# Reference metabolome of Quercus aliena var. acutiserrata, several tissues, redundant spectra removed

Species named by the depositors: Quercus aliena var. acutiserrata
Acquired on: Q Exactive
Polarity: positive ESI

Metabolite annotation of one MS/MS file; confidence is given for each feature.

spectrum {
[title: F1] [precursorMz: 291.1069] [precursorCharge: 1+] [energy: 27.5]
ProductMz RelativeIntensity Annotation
207.065 7 C11H11O4+
165.055 14 C9H9O3+
161.059 9 C10H9O2+
147.044 20 C9H7O2+
139.039 100 C7H7O3+
129.055 83 C6H9O3+
123.044 62 C7H7O2+
119.049 6 C8H7O+
101.060 8
85.029 10 C4H5O2+
}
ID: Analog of Catechin 3-O-glucose (OCC1OC(OC2Cc3c(O)cc(O)cc3OC2c2ccc(O)c(O)c2)C(O)C(O)C1O); mass difference -162.0317, -C9H6O3. Formula C12H18O8, [M+H]+. Treat the relationship as a lead only.

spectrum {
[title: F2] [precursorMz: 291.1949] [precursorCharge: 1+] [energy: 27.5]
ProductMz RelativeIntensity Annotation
291.195 100 C18H27O3+ precursor
119.086 4 C9H11+
107.086 4 C8H11+
105.070 5 C8H9+
93.070 5 C7H9+
91.055 5 C7H7+
81.070 6 C6H9+
79.055 5 C6H7+
67.055 4 C5H7+
55.055 7 C4H7+
}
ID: Composition C18H27O3+; not identified further. Confidence 1.00.

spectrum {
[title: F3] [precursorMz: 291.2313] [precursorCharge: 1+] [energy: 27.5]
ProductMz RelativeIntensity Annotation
291.231 100 C19H31O2+ precursor
273.221 32 C19H29O+
231.210 77 C17H27+
149.132 75 C11H17+
135.117 42 C10H15+
121.101 30 C9H13+
107.086 31 C8H11+
95.086 63 C7H11+
93.070 26 C7H9+
81.070 46 C6H9+
}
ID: Composition C19H31O2+; not identified further. Confidence 0.99.
Chance of each structure: CC12CCC3C(CCC4CCCCC43C)C1CC(=O)OC2 as [M+H]+: 0.24 | CC1(O)CCC2C(CCC3CCCCC32C)C1CCC(=O)O as [M+H-H2O]+: 0.03 | other: 0.73

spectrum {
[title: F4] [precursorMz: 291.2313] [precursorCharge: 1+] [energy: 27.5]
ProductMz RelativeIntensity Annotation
291.231 88 C19H31O2+ precursor
149.132 35 C11H17+
135.117 53 C10H15+
121.101 52 C9H13+
107.086 58 C8H11+
95.086 31 C7H11+
93.070 100 C7H9+
81.070 43 C6H9+
79.055 74 C6H7+
67.055 35 C5H7+
}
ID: Composition C19H31O2+; not identified further. Class: Fatty Acyls. Confidence 1.00.

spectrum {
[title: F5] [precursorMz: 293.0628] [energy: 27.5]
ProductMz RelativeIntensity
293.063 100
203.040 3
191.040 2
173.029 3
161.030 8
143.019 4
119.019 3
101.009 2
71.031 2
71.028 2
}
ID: No confident match or formula.

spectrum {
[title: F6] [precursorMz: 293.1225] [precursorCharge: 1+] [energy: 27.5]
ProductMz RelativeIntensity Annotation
145.050 19 C6H9O4+
131.070 100 C6H11O3+
127.039 16 C6H7O3+
113.060 46 C6H9O2+
109.029 10 C6H5O2+
97.029 14 C5H5O2+
95.050 22 C6H7O+
85.029 68 C4H5O2+
69.034 16 C4H5O+
67.055 15 C5H7+
}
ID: Ion C12H21O8+, likely [M+H]+ of C12H20O8; structure open. Confidence 0.98.
Chance of each structure for C12H20O8 [M+H]+: CC1(C)COC(=O)C1OC1OC(CO)C(O)C(O)C1O: 0.20 | other: 0.80

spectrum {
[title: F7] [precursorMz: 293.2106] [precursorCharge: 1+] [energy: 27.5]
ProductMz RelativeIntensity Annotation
275.200 62 C18H27O2+
123.117 25 C9H15+
109.101 47 C8H13+
95.086 77 C7H11+
93.070 27 C7H9+
83.086 24 C6H11+
81.070 100 C6H9+
79.055 25 C6H7+
69.071 40 C5H9+
67.055 38 C5H7+
}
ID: Composition C18H29O3+; not identified further. Class: Fatty Acyls. Confidence 1.00.

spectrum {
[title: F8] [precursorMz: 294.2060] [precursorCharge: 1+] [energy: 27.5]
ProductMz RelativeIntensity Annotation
137.060 100 C8H9O2+
122.036 5
}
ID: Composition C17H28NO3+; not identified further. Class: Phenols. Confidence 1.00.
